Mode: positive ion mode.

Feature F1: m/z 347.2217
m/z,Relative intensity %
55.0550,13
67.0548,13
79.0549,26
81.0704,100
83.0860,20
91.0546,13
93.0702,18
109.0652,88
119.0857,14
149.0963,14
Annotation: Composition C21H31O4+; not identified further. Retention 7.0 min.
Peak formulas, by exact mass: 55.0550 = C4H7+; 67.0548 = C5H7+; 79.0549 = C6H7+; 81.0704 = C6H9+; 83.0860 = C6H11+; 91.0546 = C7H7+; 93.0702 = C7H9+; 109.0652 = C7H9O+; 119.0857 = C9H11+; 149.0963 = C10H13O+

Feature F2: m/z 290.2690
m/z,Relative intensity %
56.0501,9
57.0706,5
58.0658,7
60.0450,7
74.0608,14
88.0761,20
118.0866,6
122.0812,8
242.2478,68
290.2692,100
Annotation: Composition C16H36NO3+; not identified further. Retention 7.1 min.
Peak formulas, by exact mass: 56.0501 = C3H6N+; 57.0706 = C4H9+; 58.0658 = C3H8N+; 60.0450 = C2H6NO+; 74.0608 = C3H8NO+; 88.0761 = C4H10NO+; 118.0866 = C5H12NO2+; 122.0812 = C4H12NO3+; 242.2478 = C15H32NO+; 290.2692 = C16H36NO3+ precursor

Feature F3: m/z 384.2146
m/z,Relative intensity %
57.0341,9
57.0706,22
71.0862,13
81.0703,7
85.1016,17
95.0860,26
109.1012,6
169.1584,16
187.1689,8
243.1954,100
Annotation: Level 3: LPE 11:0 | C16H34NO7P | [M+H]+. Retention 7.1 min.
Peak formulas, by exact mass: 57.0341 = C3H5O+; 57.0706 = C4H9+; 71.0862 = C5H11+; 81.0703 = C6H9+; 85.1016 = C6H13+; 95.0860 = C7H11+; 109.1012 = C8H13+; 169.1584 = C11H21O+; 187.1689 = C11H23O2+; 243.1954 = C14H27O3+

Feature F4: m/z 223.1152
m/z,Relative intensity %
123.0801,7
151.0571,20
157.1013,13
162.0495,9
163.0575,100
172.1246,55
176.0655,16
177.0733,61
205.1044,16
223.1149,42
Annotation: Ion C13H19OS+, likely [M+H]+ of C13H18OS; structure open. Likely class: Thiophenols. Retention 7.1 min.
Peak formulas, by exact mass: 123.0801 = C8H11O+; 151.0571 = C9H11S+; 157.1013 = C12H13+; 163.0575 = C10H11S+; 172.1246 = C13H16+•; 176.0655 = C11H12S+•; 177.0733 = C11H13S+; 205.1044 = C13H17S+; 223.1149 = C13H19OS+ precursor

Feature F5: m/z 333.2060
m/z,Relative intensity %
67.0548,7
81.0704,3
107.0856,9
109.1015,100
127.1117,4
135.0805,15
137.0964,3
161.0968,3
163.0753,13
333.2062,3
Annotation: Composition C20H29O4+; not identified further. Likely class: Prenol lipids. Retention 7.2 min.
Peak formulas, by exact mass: 67.0548 = C5H7+; 107.0856 = C8H11+; 109.1015 = C8H13+; 135.0805 = C9H11O+; 163.0753 = C10H11O2+; 333.2062 = C20H29O4+ precursor

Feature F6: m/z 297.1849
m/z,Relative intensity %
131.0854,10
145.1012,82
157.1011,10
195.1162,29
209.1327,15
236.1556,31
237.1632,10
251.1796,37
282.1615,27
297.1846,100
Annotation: Composition C20H25O2+; not identified further. Likely class: Prenol lipids. Retention 7.3 min.
Peak formulas, by exact mass: 131.0854 = C10H11+; 145.1012 = C11H13+; 157.1011 = C12H13+; 209.1327 = C16H17+; 251.1796 = C19H23+; 282.1615 = C19H22O2+•; 297.1846 = C20H25O2+ precursor

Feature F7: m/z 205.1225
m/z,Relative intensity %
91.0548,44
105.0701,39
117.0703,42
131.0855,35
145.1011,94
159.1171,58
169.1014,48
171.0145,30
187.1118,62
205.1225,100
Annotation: Composition C13H17O2+; not identified further. Retention 7.3 min.
Peak formulas, by exact mass: 91.0548 = C7H7+; 105.0701 = C8H9+; 117.0703 = C9H9+; 131.0855 = C10H11+; 145.1011 = C11H13+; 159.1171 = C12H15+; 169.1014 = C13H13+; 187.1118 = C13H15O+; 205.1225 = C13H17O2+ precursor

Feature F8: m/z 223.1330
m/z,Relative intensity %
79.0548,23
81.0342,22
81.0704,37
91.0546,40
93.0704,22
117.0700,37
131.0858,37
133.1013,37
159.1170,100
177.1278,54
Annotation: Level 3: related to the [M+H]+ ion of Damsin, C=C1C(=O)OC2C1CCC(C)C1CCC(=O)C12C, with -C2H2 (-26.0157 Da). So [M+H]+ of C13H18O3. Most simply C2H2 fewer, position undetermined. The link is tentative. Retention 7.3 min.
Peak formulas, by exact mass: 79.0548 = C6H7+; 81.0704 = C6H9+; 91.0546 = C7H7+; 93.0704 = C7H9+; 117.0700 = C9H9+; 131.0858 = C10H11+; 133.1013 = C10H13+; 159.1170 = C12H15+; 177.1278 = C12H17O+

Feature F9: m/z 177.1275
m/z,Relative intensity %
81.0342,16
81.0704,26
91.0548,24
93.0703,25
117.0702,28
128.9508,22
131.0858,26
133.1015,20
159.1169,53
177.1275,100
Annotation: Composition C12H17O+; not identified further. May be an in-source fragment of F8. Retention 7.3 min.
Peak formulas, by exact mass: 81.0342 = C5H5O+; 81.0704 = C6H9+; 91.0548 = C7H7+; 93.0703 = C7H9+; 117.0702 = C9H9+; 131.0858 = C10H11+; 133.1015 = C10H13+; 159.1169 = C12H15+; 177.1275 = C12H17O+ precursor

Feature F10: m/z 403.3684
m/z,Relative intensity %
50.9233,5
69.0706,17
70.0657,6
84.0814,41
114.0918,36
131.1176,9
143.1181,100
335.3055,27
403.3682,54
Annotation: Ion C26H47N2O+, likely [M+H]+ of C26H46N2O; structure open. Retention 7.4 min.
Peak formulas, by exact mass: 69.0706 = C5H9+; 70.0657 = C4H8N+; 84.0814 = C5H10N+; 114.0918 = C6H12NO+; 131.1176 = C6H15N2O+; 143.1181 = C7H15N2O+; 403.3682 = C26H47N2O+ precursor

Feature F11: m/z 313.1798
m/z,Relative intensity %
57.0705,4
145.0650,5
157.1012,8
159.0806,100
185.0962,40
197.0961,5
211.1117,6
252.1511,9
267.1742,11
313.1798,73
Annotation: Composition C20H25O3+; not identified further. Retention 7.4 min.
Peak formulas, by exact mass: 145.0650 = C10H9O+; 157.1012 = C12H13+; 159.0806 = C11H11O+; 185.0962 = C13H13O+; 197.0961 = C14H13O+; 211.1117 = C15H15O+; 313.1798 = C20H25O3+ precursor

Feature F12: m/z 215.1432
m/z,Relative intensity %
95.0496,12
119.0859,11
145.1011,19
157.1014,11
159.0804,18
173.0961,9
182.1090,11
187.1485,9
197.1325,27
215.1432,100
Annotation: Composition C15H19O+; not identified further. Likely class: Prenol lipids. Retention 7.6 min.
Peak formulas, by exact mass: 95.0496 = C6H7O+; 119.0859 = C9H11+; 145.1011 = C11H13+; 157.1014 = C12H13+; 159.0804 = C11H11O+; 173.0961 = C12H13O+; 182.1090 = C14H14+•; 187.1485 = C14H19+; 197.1325 = C15H17+; 215.1432 = C15H19O+ precursor

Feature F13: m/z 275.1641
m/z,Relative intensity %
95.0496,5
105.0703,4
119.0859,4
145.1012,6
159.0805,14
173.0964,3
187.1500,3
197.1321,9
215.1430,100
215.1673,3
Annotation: Composition C17H23O3+; not identified further. Retention 7.6 min.
Peak formulas, by exact mass: 95.0496 = C6H7O+; 145.1012 = C11H13+; 159.0805 = C11H11O+; 197.1321 = C15H17+; 215.1430 = C15H19O+

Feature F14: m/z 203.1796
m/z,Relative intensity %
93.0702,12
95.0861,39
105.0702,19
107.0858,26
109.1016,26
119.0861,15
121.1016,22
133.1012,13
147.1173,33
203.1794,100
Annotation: Composition C15H23+; not identified further. Retention 7.7 min.
Peak formulas, by exact mass: 93.0702 = C7H9+; 95.0861 = C7H11+; 105.0702 = C8H9+; 107.0858 = C8H11+; 109.1016 = C8H13+; 119.0861 = C9H11+; 121.1016 = C9H13+; 133.1012 = C10H13+; 147.1173 = C11H15+; 203.1794 = C15H23+ precursor

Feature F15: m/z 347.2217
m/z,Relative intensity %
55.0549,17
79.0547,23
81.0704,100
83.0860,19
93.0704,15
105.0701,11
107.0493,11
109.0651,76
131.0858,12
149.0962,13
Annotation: Composition C21H31O4+; not identified further. Retention 7.7 min.
Peak formulas, by exact mass: 55.0549 = C4H7+; 79.0547 = C6H7+; 81.0704 = C6H9+; 83.0860 = C6H11+; 93.0704 = C7H9+; 105.0701 = C8H9+; 107.0493 = C7H7O+; 109.0651 = C7H9O+; 131.0858 = C10H11+; 149.0962 = C10H13O+

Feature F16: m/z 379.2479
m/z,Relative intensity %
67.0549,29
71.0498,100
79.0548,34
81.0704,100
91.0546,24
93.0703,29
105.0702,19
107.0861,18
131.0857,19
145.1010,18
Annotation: Composition C22H35O5+; not identified further. Retention 7.7 min.
Peak formulas, by exact mass: 67.0549 = C5H7+; 71.0498 = C4H7O+; 79.0548 = C6H7+; 81.0704 = C6H9+; 91.0546 = C7H7+; 93.0703 = C7H9+; 105.0702 = C8H9+; 107.0861 = C8H11+; 131.0857 = C10H11+; 145.1010 = C11H13+

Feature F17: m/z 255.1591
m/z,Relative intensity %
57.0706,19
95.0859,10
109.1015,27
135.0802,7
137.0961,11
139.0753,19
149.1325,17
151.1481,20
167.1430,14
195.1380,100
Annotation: Ion C14H23O4+, likely [M+H]+ of C14H22O4; structure open. Retention 7.7 min.
Peak formulas, by exact mass: 57.0706 = C4H9+; 95.0859 = C7H11+; 109.1015 = C8H13+; 135.0802 = C9H11O+; 137.0961 = C9H13O+; 139.0753 = C8H11O2+; 149.1325 = C11H17+; 151.1481 = C11H19+; 167.1430 = C11H19O+; 195.1380 = C12H19O2+

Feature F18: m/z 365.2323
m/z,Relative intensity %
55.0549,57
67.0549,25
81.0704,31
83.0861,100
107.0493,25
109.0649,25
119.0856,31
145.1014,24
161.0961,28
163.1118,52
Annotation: Composition C21H33O5+; not identified further. Retention 7.7 min.
Peak formulas, by exact mass: 55.0549 = C4H7+; 67.0549 = C5H7+; 81.0704 = C6H9+; 83.0861 = C6H11+; 107.0493 = C7H7O+; 109.0649 = C7H9O+; 119.0856 = C9H11+; 145.1014 = C11H13+; 161.0961 = C11H13O+; 163.1118 = C11H15O+

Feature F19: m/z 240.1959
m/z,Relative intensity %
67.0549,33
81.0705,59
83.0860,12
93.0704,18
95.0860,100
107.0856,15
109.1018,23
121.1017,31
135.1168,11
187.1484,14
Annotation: Composition C14H26NO2+; not identified further. Retention 7.9 min.
Peak formulas, by exact mass: 67.0549 = C5H7+; 81.0705 = C6H9+; 83.0860 = C6H11+; 93.0704 = C7H9+; 95.0860 = C7H11+; 107.0856 = C8H11+; 109.1018 = C8H13+; 121.1017 = C9H13+; 135.1168 = C10H15+; 187.1484 = C14H19+

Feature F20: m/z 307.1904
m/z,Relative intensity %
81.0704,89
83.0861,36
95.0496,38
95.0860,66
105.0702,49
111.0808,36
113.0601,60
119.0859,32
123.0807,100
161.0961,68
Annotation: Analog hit: FA 18:3;O2 | [M+H-H2O]+ | delta +13.9793 | +O -H2. Ion formula C18H27O4+. The formula is firmer than the structure. Retention 7.9 min.
Peak formulas, by exact mass: 81.0704 = C6H9+; 83.0861 = C6H11+; 95.0496 = C6H7O+; 95.0860 = C7H11+; 105.0702 = C8H9+; 111.0808 = C7H11O+; 119.0859 = C9H11+; 123.0807 = C8H11O+; 161.0961 = C11H13O+

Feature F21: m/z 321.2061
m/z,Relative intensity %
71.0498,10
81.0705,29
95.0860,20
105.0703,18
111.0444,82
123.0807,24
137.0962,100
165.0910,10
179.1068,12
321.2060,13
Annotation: Ion C19H29O4+, likely [M+H]+ of C19H28O4; structure open. Retention 7.9 min.
Peak formulas, by exact mass: 71.0498 = C4H7O+; 81.0705 = C6H9+; 95.0860 = C7H11+; 105.0703 = C8H9+; 111.0444 = C6H7O2+; 123.0807 = C8H11O+; 137.0962 = C9H13O+; 165.0910 = C10H13O2+; 179.1068 = C11H15O2+; 321.2060 = C19H29O4+ precursor

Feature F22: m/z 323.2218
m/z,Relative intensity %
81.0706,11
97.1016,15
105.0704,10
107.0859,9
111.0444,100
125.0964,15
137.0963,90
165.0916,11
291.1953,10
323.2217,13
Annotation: Composition C19H31O4+; not identified further. Retention 8.3 min.
Peak formulas, by exact mass: 81.0706 = C6H9+; 97.1016 = C7H13+; 105.0704 = C8H9+; 107.0859 = C8H11+; 111.0444 = C6H7O2+; 125.0964 = C8H13O+; 137.0963 = C9H13O+; 165.0916 = C10H13O2+; 323.2217 = C19H31O4+ precursor

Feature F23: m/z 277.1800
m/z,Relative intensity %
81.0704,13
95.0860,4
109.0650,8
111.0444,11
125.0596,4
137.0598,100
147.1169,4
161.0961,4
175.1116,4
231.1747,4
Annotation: Composition C17H25O3+; not identified further. Retention 8.3 min.
Peak formulas, by exact mass: 81.0704 = C6H9+; 109.0650 = C7H9O+; 111.0444 = C6H7O2+; 137.0598 = C8H9O2+; 147.1169 = C11H15+; 161.0961 = C11H13O+; 231.1747 = C16H23O+

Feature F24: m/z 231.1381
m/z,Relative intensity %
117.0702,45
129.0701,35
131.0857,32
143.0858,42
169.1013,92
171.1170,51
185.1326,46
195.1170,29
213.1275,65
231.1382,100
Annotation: Composition C15H19O2+; not identified further. Retention 8.3 min.
Peak formulas, by exact mass: 117.0702 = C9H9+; 129.0701 = C10H9+; 131.0857 = C10H11+; 143.0858 = C11H11+; 169.1013 = C13H13+; 171.1170 = C13H15+; 185.1326 = C14H17+; 195.1170 = C15H15+; 213.1275 = C15H17O+; 231.1382 = C15H19O2+ precursor

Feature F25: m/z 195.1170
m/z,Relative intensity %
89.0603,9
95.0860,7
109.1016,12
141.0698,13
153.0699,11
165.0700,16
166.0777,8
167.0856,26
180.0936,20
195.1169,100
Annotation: Best ion formula, uncertain: C15H15+. Retention 8.4 min.
Peak formulas, by exact mass: 95.0860 = C7H11+; 141.0698 = C11H9+; 153.0699 = C12H9+; 165.0700 = C13H9+; 166.0777 = C13H10+•; 167.0856 = C13H11+; 180.0936 = C14H12+•; 195.1169 = C15H15+ precursor

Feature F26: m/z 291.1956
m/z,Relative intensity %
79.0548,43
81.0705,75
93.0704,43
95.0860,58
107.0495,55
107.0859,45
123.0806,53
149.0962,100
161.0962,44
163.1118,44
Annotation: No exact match. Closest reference: FA 18:3;O2 ([M+H-H2O]+ 293.2111), shifted by -2.0157 (-H2). That gives C18H27O3+. The link is tentative. Retention 8.4 min.
Peak formulas, by exact mass: 79.0548 = C6H7+; 81.0705 = C6H9+; 93.0704 = C7H9+; 95.0860 = C7H11+; 107.0495 = C7H7O+; 107.0859 = C8H11+; 123.0806 = C8H11O+; 149.0962 = C10H13O+; 161.0962 = C11H13O+; 163.1118 = C11H15O+

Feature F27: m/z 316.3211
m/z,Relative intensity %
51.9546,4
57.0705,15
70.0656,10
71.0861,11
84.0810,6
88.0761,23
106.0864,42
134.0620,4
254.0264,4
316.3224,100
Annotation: Composition C19H42NO2+; not identified further. Retention 8.5 min.
Peak formulas, by exact mass: 57.0705 = C4H9+; 71.0861 = C5H11+; 316.3224 = C19H42NO2+ precursor

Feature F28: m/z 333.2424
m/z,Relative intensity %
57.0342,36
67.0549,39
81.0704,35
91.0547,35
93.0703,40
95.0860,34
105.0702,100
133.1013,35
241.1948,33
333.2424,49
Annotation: Composition C21H33O3+; not identified further. Retention 8.6 min.
Peak formulas, by exact mass: 57.0342 = C3H5O+; 67.0549 = C5H7+; 81.0704 = C6H9+; 91.0547 = C7H7+; 93.0703 = C7H9+; 95.0860 = C7H11+; 105.0702 = C8H9+; 133.1013 = C10H13+; 333.2424 = C21H33O3+ precursor

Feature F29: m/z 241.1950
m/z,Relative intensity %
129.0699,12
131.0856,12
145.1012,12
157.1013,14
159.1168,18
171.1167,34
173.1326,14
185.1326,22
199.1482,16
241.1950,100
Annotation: Composition C18H25+; not identified further. Retention 8.6 min.
Peak formulas, by exact mass: 129.0699 = C10H9+; 131.0856 = C10H11+; 145.1012 = C11H13+; 157.1013 = C12H13+; 159.1168 = C12H15+; 171.1167 = C13H15+; 173.1326 = C13H17+; 185.1326 = C14H17+; 199.1482 = C15H19+; 241.1950 = C18H25+ precursor

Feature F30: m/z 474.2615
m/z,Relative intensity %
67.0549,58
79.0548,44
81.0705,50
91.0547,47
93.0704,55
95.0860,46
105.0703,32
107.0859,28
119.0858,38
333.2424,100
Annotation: [M+H]+ of LPE 18:4, C23H40NO7P (rule-based lipid annotation). Double-bond position and branching are not determined. Retention 8.8 min.
Peak formulas, by exact mass: 67.0549 = C5H7+; 79.0548 = C6H7+; 81.0705 = C6H9+; 91.0547 = C7H7+; 93.0704 = C7H9+; 95.0860 = C7H11+; 105.0703 = C8H9+; 107.0859 = C8H11+; 119.0858 = C9H11+

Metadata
Organism: Saccharina latissima
Instrument: Q Exactive HF
Preparation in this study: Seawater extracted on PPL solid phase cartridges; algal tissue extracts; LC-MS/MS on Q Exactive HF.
Material: algal tissue extract
Setting: kelp forest site 1
Project: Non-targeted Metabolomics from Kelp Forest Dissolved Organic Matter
